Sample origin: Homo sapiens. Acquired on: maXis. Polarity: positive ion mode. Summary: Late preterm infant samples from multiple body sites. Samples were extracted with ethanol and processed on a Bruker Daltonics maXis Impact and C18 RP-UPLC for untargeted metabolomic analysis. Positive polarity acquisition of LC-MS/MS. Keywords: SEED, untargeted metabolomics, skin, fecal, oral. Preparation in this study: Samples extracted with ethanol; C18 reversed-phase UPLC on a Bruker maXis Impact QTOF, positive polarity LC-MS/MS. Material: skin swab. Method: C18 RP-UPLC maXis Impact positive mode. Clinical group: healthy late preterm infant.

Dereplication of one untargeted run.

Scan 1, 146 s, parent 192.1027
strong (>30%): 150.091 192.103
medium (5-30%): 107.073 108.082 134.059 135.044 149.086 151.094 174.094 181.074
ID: Composition C11H14NO2+; not identified further. Estimated probability 1.00.
Assigned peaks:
  m/z 192.103 C11H14NO2+ precursor
  m/z 150.091 C9H12NO+ (loss of C2H2O)
  m/z 135.044 C8H7O2+ (loss of C3H7N)
  m/z 134.059 C8H8NO+ (loss of C3H6O)
  m/z 108.082 C7H10N+ (loss of C4H4O2)

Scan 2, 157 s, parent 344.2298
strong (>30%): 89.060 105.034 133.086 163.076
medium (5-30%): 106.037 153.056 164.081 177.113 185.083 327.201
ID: [M+NH4]+ of C14H30O8: heptaethylene glycol, OCCOCCOCCOCCOCCOCCOCCO. Estimated probability 0.96.
Assigned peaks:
  m/z 327.201 C14H31O8+ (loss of NH3)
  m/z 185.083 C9H13O4+
  m/z 177.113 C8H17O4+ (*CCOCCOCCOCCO)
  m/z 163.076 C10H11O2+
  m/z 153.056 C8H9O3+
  m/z 133.086 C6H13O3+ (*CCOCCOCCO)
  m/z 105.034 C7H5O+
  m/z 89.060 C4H9O2+ (*CCOCCO)
Ranked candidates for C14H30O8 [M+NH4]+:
  heptaethylene glycol, OCCOCCOCCOCCOCCOCCOCCO 0.96
  none of these 0.04

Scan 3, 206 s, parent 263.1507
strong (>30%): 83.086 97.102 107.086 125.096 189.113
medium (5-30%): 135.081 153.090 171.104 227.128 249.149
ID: Level 3: C12H22O6 | [M+H]+ | MG 9:1;O2 or isomer.
Assigned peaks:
  m/z 227.128 C12H19O4+ (loss of 2 H2O)
  m/z 189.113 C9H17O4+ (loss of C3H6O2)
  m/z 171.104 C9H15O3+ (loss of C3H8O3)
  m/z 153.090 C9H13O2+
  m/z 135.081 C9H11O+
  m/z 125.096 C8H13O+
  m/z 107.086 C8H11+
  m/z 97.102 C7H13+
  m/z 83.086 C6H11+

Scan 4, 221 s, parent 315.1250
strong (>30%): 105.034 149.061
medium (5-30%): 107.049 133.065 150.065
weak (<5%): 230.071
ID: [M+H]+ of C18H18O5: Diethylene glycol dibenzoate, O=C(OCCOCCOC(=O)c1ccccc1)c1ccccc1. Likely class: Benzene and substituted derivatives. Estimated probability 0.91.
Assigned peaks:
  m/z 149.061 C9H9O2+ (*CCOC(=O)c1ccccc1)
  m/z 133.065 C9H9O+
  m/z 107.049 C7H7O+ (*C(=O)c1ccccc1)
  m/z 105.034 C7H5O+ benzoyl
Ranked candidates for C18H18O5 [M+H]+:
  Diethylene glycol dibenzoate, O=C(OCCOCCOC(=O)c1ccccc1)c1ccccc1 0.91
  none of these 0.09

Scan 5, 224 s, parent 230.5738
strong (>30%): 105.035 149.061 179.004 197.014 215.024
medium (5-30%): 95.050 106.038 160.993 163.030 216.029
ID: Not annotated.

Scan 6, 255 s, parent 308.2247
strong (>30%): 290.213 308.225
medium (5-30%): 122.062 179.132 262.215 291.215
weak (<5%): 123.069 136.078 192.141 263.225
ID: C18H30NO3+; most likely C18H29NO3 as [M+H]+. No structure assigned. Estimated probability 0.99.
Assigned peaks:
  m/z 308.225 C18H30NO3+ precursor
  m/z 290.213 C18H28NO2+ (loss of H2O)
  m/z 262.215 C17H28NO+ (loss of CH2O2)
  m/z 192.141 C12H18NO+
  m/z 136.078 C8H10NO+
  m/z 122.062 C7H8NO+

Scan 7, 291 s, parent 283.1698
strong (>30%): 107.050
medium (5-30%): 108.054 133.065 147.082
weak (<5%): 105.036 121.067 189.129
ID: Composition C19H23O2+; not identified further. Estimated probability 1.00.
Assigned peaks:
  m/z 147.082 C10H11O+
  m/z 133.065 C9H9O+
  m/z 107.050 C7H7O+
Ranked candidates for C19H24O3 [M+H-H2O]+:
  Centrolobol, Oc1ccc(CCCCC(O)CCc2ccc(O)cc2)cc1 0.10
  none of these 0.90

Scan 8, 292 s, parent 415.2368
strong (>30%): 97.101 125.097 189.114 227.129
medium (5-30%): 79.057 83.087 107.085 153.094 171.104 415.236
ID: Composition C21H35O8+; not identified further. Estimated probability 0.96.
Assigned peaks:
  m/z 415.236 C21H35O8+ precursor
  m/z 227.129 C12H19O4+
  m/z 189.114 C9H17O4+
  m/z 171.104 C9H15O3+
  m/z 125.097 C8H13O+
  m/z 107.085 C8H11+
  m/z 97.101 C7H13+
  m/z 83.087 C6H11+

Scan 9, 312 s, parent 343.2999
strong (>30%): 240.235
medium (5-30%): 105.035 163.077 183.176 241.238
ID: Composition C19H39N2O3+; not identified further. Likely class: Carboxylic acids and derivatives. Estimated probability 1.00.
Assigned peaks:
  m/z 240.235 C15H30NO+
  m/z 183.176 C12H23O+
  m/z 163.077 C10H11O2+
  m/z 105.035 C7H5O+

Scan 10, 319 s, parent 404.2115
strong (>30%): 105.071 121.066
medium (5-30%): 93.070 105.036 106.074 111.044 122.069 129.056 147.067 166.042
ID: C22H30NO6+; most likely C22H26O6 as [M+NH4]+. No structure assigned. Estimated probability 0.94.
Assigned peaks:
  m/z 147.067 C6H11O4+
  m/z 129.056 C6H9O3+
  m/z 121.066 C8H9O+
  m/z 111.044 C6H7O2+
  m/z 105.071 C8H9+
  m/z 93.070 C7H9+
Ranked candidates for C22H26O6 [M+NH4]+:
  Cc1ccc(C2OC3COC(c4ccc(C)cc4)OC3C(C(O)CO)O2)cc1 0.47
  Cc1ccc(C2OCC(C(O)C(O)C3COC(c4ccc(C)cc4)O3)O2)cc1 0.09
  Cc1ccccc1C1OC2COC(c3ccccc3C)OC2C(C(O)CO)O1 0.04
  Cc1ccc(C2OCC(C3OC(c4ccc(C)cc4)OC3C(O)CO)O2)cc1 0.03
  none of these 0.37

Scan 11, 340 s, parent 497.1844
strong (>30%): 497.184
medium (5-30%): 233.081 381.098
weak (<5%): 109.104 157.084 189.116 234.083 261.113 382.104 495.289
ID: C25H30NaO9+; most likely C25H30O9 as [M+Na]+. No structure assigned. Likely class: Benzene and substituted derivatives. Estimated probability 0.91.
Assigned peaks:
  m/z 497.184 C25H30NaO9+ precursor
  m/z 381.098 C19H18NaO7+
  m/z 157.084 C6H14NaO3+

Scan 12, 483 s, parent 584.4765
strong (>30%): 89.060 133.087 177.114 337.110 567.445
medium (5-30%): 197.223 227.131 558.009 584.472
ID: C30H66NO9+; most likely C30H62O9 as [M+NH4]+. No structure assigned. Estimated probability 0.95.
Assigned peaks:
  m/z 584.472 C30H66NO9+ precursor
  m/z 567.445 C30H63O9+ (loss of NH3)
  m/z 177.114 C8H17O4+
  m/z 133.087 C6H13O3+
  m/z 89.060 C4H9O2+
Ranked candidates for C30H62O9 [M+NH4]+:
  CCCCCCCCCCCCCCOCCOCCOCCOCCOCCOCCOCCOCCO 0.49
  none of these 0.51

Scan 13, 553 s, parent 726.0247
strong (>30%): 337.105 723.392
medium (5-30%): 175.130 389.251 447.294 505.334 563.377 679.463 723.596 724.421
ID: Unknown.

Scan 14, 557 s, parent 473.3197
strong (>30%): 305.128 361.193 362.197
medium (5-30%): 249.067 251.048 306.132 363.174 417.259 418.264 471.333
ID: C29H46O3P+; most likely C29H45O3P as [M+H]+. No structure assigned. Estimated probability 0.93.
Assigned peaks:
  m/z 417.259 C25H38O3P+ (loss of C4H8)
  m/z 361.193 C21H30O3P+
  m/z 305.128 C17H22O3P+
  m/z 249.067 C13H14O3P+
Ranked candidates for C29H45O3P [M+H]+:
  CC(C)(C)c1ccc(OP(C)(=O)Oc2ccc(C(C)(C)C)cc2C(C)(C)C)c(C(C)(C)C)c1 0.25
  bis(2,4-ditert-butylphenyl) methyl phosphite, COP(Oc1ccc(C(C)(C)C)cc1C(C)(C)C)Oc1ccc(C(C)(C)C)cc1C(C)(C)C 0.14
  Cc1cc(C(C)(C)C)c(OP(O)Oc2ccc(C(C)(C)C)cc2C(C)(C)C)c(C(C)(C)C)c1 0.11
  none of these 0.50

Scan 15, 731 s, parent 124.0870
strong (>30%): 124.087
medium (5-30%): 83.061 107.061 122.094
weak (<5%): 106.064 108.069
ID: Composition C6H10N3+; not identified further. Estimated probability 1.00.
Assigned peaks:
  m/z 124.087 C6H10N3+ precursor
  m/z 107.061 C6H7N2+ (loss of NH3)
  m/z 83.061 C4H7N2+ (loss of C2H3N)
